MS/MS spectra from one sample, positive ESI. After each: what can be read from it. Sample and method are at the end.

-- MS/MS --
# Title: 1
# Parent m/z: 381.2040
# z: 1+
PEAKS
291.1956|999 = C18H27O3+ loss of C4H3NaO
109.0648|493 = C7H9O+
123.0805|450 = C8H11O+
273.1851|445 = C18H25O2+
81.0701|296 = C6H9+
327.1724|292
125.0961|238 = C8H13O+
149.0962|212 = C10H13O+
145.1012|205 = C11H13+
113.0597|194 = C6H9O2+
93.0699|182 = C7H9+
345.1829|178
163.1118|173 = C11H15O+
223.1330|168 = C13H19O3+
Result: Ion formula C22H30NaO4+; adduct and structure open. Another ion of the same compound would help confirm this. Estimated probability 0.93. Elutes at 6.7 min.

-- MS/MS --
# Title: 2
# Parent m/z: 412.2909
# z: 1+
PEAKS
183.1382|999 = C11H19O2+
89.0598|916 = C4H9O2+
133.0860|525
139.1119|384 = C9H15O+
377.2537|338 = C19H37O7+ loss of H2O + NH3
87.0443|243 = C4H7O2+
99.0442|189 = C5H7O2+
121.1014|175 = C9H13+
81.0701|165 = C6H9+
201.1485|165 = C11H21O3+
171.0654|152 = C8H11O4+
163.0967|150 = C7H15O4+
143.0704|115 = C7H11O3+
245.1750|111
Result: C19H42NO8+; most likely C19H38O8 as [M+NH4]+. No structure assigned. Estimated probability 0.95. Elutes at 6.8 min.

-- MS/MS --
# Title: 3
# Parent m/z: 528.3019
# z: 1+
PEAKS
187.0966|999 = C9H15O4+
215.1280|999 = C11H19O4+
111.0441|551 = C6H7O2+
89.0598|462 = C4H9O2+
143.0704|422 = C7H11O3+
173.0810|420 = C8H13O4+
155.0703|335 = C8H11O3+
161.0809|320 = C7H13O4+
133.0860|277
129.0547|264 = C6H9O3+
103.0390|220 = C4H7O3+
115.0754|175 = C6H11O2+
183.1017|130 = C10H15O3+
87.0442|124 = C4H7O2+
Result: Best ion formula, uncertain: C23H46NO12+. Estimated probability 0.81. Elutes at 7.1 min.

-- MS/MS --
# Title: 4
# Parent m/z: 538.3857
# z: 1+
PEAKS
210.1490|999 = C12H20NO2+
538.3858|766 = C29H52N3O6+ precursor
294.2065|558 = C17H28NO3+
149.1326|535 = C11H17+
520.3744|524 = C29H50N3O5+ loss of H2O
89.0598|260
337.2121|253 = C18H29N2O4+
182.1542|232 = C11H20NO+
99.0441|202 = C5H7O2+
228.1596|192 = C12H22NO3+
266.2119|189 = C16H28NO2+
184.1697|172 = C11H22NO+
355.2231|166 = C18H31N2O5+
167.1431|156 = C11H19O+
Result: Ion formula C29H52N3O6+; adduct and structure open. Estimated probability 0.93. Elutes at 7.2 min.

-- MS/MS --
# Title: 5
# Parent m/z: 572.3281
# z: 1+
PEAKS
215.1280|999 = C11H19O4+
187.0965|820 = C9H15O4+
111.0441|559 = C6H7O2+
89.0598|530 = C4H9O2+
143.0704|440 = C7H11O3+
133.0860|386
161.0810|350 = C7H13O4+
173.0809|338 = C8H13O4+
155.0703|278 = C8H11O3+
129.0546|245 = C6H9O3+
103.0390|222 = C4H7O3+
115.0754|185 = C6H11O2+
87.0442|141 = C4H7O2+
183.1017|127 = C10H15O3+
Result: Best ion formula, uncertain: C25H50NO13+. Estimated probability 0.59. Elutes at 7.2 min.

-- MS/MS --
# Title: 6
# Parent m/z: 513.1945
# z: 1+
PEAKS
513.1944|999 = C22H34NaO12+ precursor
341.1209|410 = C14H22NaO8+
367.1365|145 = C16H24NaO8+
173.0809|98 = C8H13O4+
169.0472|98 = C6H10NaO4+
195.0628|58 = C8H12NaO4+
155.0703|43 = C8H11O3+
111.0441|17 = C6H7O2+
213.0734|11
89.0597|10
345.1543|10
217.1073|9
Result: C22H34NaO12+; most likely C22H34O12 as [M+Na]+. No structure assigned. Likely class: Carboxylic acids and derivatives. Estimated probability 1.00. Elutes at 7.3 min.
Ranked candidates for C22H34O12 [M+Na]+: O=C(O)CCCCC(=O)OCCOC(=O)CCCCC(=O)OCCOC(=O)CCCCC(=O)O (in silico), p=0.17; not listed, p=0.83

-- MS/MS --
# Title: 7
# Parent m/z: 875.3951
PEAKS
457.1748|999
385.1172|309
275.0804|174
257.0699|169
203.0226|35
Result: Unassigned. Elutes at 7.5 min.

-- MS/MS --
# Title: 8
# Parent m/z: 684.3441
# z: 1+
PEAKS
155.0704|999 = C8H11O3+
217.1073|675 = C10H17O5+
173.0810|572 = C8H13O4+
433.2072|443 = C20H33O10+
111.0441|195 = C6H7O2+
389.1809|150 = C18H29O9+
649.3072|139 = C30H49O15+ loss of H2O + NH3
261.1336|115 = C12H21O6+
129.0546|56 = C6H9O3+
89.0598|54 = C4H9O2+
83.0493|53 = C5H7O+
199.0962|52 = C10H15O4+
345.1545|33
101.0597|33
Result: C30H54NO16+; most likely C30H50O16 as [M+NH4]+. No structure assigned. Likely class: Carboxylic acids and derivatives. Estimated probability 0.96. Elutes at 7.6 min.

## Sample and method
Source given for the study: environmental samples
Instrument: Q Exactive
Study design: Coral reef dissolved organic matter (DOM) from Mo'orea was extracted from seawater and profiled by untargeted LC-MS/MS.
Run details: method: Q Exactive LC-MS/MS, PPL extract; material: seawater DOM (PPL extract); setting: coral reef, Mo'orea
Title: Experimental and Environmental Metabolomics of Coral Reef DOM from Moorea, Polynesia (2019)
